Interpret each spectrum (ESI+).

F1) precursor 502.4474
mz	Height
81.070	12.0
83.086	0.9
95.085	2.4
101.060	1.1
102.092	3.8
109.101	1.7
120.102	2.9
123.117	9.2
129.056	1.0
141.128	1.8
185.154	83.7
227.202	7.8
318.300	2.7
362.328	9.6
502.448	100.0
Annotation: Best formula C29H56O5 as [M+NH4]+; not identified further. RT = 740 s.
Fragment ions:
- 81.070 = C6H9+
- 123.117 = C9H15+
- 185.154 = C11H21O2+
- 227.202 = C14H27O2+
- 362.328 = C20H44NO4+
- 502.448 = C29H60NO5+ precursor

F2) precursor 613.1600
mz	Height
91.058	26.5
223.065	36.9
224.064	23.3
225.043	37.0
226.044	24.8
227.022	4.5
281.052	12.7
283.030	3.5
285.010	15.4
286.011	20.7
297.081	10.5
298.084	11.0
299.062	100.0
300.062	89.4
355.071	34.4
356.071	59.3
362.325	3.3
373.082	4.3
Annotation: Not annotated. RT = 744 s

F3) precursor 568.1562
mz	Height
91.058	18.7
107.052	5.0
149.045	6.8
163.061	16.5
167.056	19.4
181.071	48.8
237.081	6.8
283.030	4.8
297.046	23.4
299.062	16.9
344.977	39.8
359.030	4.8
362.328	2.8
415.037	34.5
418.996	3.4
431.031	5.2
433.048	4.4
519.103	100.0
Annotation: Unknown. RT = 749 s

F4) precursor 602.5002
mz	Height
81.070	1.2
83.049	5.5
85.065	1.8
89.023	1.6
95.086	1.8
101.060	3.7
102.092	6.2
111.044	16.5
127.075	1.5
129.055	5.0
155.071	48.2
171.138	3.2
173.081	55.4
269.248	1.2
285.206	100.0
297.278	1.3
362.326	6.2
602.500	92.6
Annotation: Level 4: C34H68NO7+. RT = 783 s.
Fragment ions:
- 83.049 = C5H7O+
- 111.044 = C6H7O2+
- 129.055 = C6H9O3+
- 155.071 = C8H11O3+
- 173.081 = C8H13O4+
- 285.206 = C16H29O4+
- 362.326 = C20H44NO4+
- 602.500 = C34H68NO7+ precursor

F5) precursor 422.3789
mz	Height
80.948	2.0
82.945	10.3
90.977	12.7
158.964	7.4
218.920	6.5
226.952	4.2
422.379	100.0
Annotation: Not annotated. RT = 784 s

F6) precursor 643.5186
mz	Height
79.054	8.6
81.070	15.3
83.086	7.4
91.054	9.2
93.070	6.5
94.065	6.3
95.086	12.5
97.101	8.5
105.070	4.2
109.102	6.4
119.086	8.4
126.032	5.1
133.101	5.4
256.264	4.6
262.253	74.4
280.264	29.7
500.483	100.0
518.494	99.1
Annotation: Likely formula C36H71N2O5P ([M+H]+, ion C36H72N2O5P+). (p = 0.72). RT = 787 s.
Fragment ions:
- 79.054 = C6H7+
- 81.070 = C6H9+
- 83.086 = C6H11+
- 91.054 = C7H7+
- 93.070 = C7H9+
- 94.065 = C6H8N+
- 95.086 = C7H11+
- 97.101 = C7H13+
- 105.070 = C8H9+
- 109.102 = C8H13+
- 119.086 = C9H11+
- 126.032 = C2H9NO3P+
- 133.101 = C10H13+
- 256.264 = C16H34NO+
- 262.253 = C18H32N+
- 280.264 = C18H34NO+
- 500.483 = C34H62NO+
- 518.494 = C34H64NO2+
Chance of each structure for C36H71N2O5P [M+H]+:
- CCCCCCCCCC=CCCC=CC(O)C(COP(=O)(O)CCN)NC(=O)CCCCCCCCCCCCCCC (0.34)
- other (0.66)

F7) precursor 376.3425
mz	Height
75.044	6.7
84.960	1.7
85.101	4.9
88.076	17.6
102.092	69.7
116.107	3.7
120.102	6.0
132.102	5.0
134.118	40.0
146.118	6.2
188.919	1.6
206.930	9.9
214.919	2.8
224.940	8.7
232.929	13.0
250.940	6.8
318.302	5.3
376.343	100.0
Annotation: Likely formula C21H46NO4 ([M]+, ion C21H46NO4+). Class: Organonitrogen compounds. (p = 0.93). RT = 789 s.
Fragment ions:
- 75.044 = C3H7O2+
- 85.101 = C6H13+
- 88.076 = C4H10NO+
- 102.092 = C5H12NO+
- 116.107 = C6H14NO+
- 120.102 = C5H14NO2+
- 132.102 = C6H14NO2+
- 134.118 = C6H16NO2+
- 146.118 = C7H16NO2+
- 318.302 = C18H40NO3+ loss of C3H6O
- 376.343 = C21H46NO4+ precursor
Chance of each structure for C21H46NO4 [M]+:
- CCCCCCCCCCCCOCC(O)C[N+](C)(CCO)CCCO (in silico) (0.15)
- CCCCCCCCCCCCOCC(O)C[N+](CC)(CCO)CCO (0.04)
- other (0.81)

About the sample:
Source given for the study: environmental samples
Acquired on: Q Exactive
Sample: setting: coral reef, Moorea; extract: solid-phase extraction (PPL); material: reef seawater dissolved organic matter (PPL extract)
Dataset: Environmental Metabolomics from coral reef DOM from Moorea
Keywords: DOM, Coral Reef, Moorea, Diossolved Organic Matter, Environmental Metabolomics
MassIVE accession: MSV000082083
